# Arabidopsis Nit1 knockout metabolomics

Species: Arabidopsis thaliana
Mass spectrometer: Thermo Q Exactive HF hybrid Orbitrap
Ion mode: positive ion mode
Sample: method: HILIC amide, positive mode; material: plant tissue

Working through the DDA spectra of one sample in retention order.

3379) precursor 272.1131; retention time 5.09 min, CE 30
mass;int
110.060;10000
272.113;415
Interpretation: Composition C12H18NO6+; not identified further. Confidence 0.99.
Annotated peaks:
- 272.113 precursor
- 110.060 C6H8NO+

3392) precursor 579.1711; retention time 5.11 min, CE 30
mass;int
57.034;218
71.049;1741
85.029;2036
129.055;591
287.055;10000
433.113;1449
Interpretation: [M+H]+, C27H30O14, CC1OC(Oc2cc(O)c3c(=O)c(OC4OC(C)C(O)C(O)C4O)c(-c4ccc(O)cc4)oc3c2)C(O)C(O)C1O, Kaempferitrin [level 2] No standard was run, so an isomer is possible.
Annotated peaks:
- 433.113 C21H21O10+
- 287.055 C15H11O6+
- 129.055 C6H9O3+
- 85.029 C4H5O2+
- 71.049 C4H7O+
- 57.034 C3H5O+

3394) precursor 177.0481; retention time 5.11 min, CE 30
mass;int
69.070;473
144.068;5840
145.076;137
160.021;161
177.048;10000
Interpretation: C9H9N2S+; most likely C9H8N2S as [M+H]+. No structure assigned. Confidence 0.94.
Annotated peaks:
- 177.048 precursor
- 144.068 C9H8N2+•

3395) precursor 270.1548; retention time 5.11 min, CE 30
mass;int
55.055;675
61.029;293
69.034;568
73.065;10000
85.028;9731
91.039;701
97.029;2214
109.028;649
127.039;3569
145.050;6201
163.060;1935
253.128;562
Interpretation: C10H24NO7+; most likely C10H20O7 as [M+NH4]+. No structure assigned. Confidence 0.99.
Annotated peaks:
- 253.128 C10H21O7+ loss of NH3
- 145.050 C6H9O4+
- 127.039 C6H7O3+
- 109.028 C6H5O2+
- 97.029 C5H5O2+
- 91.039 C3H7O3+
- 85.028 C4H5O2+
- 73.065 C4H9O+
- 69.034 C4H5O+
- 55.055 C4H7+
Candidates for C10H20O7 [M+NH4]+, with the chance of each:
- 0.08 2,3-Butanediol glucoside, CC(O)C(C)OC1OC(CO)C(O)C(O)C1O
- 0.05 2-(3-hydroxybutoxy)-6-(hydroxymethyl)oxane-3,4,5-triol, CC(O)CCOC1OC(CO)C(O)C(O)C1O
- 0.87 none of these

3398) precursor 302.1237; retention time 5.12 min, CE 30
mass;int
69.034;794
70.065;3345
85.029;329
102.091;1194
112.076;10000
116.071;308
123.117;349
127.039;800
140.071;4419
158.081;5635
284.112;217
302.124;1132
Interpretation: Composition C13H20NO7+; not identified further. Confidence 1.00.
Annotated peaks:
- 302.124 precursor
- 158.081 C7H12NO3+
- 140.071 C7H10NO2+
- 127.039 C6H7O3+
- 112.076 C6H10NO+
- 102.091 C5H12NO+
- 70.065 C4H8N+
- 69.034 C4H5O+
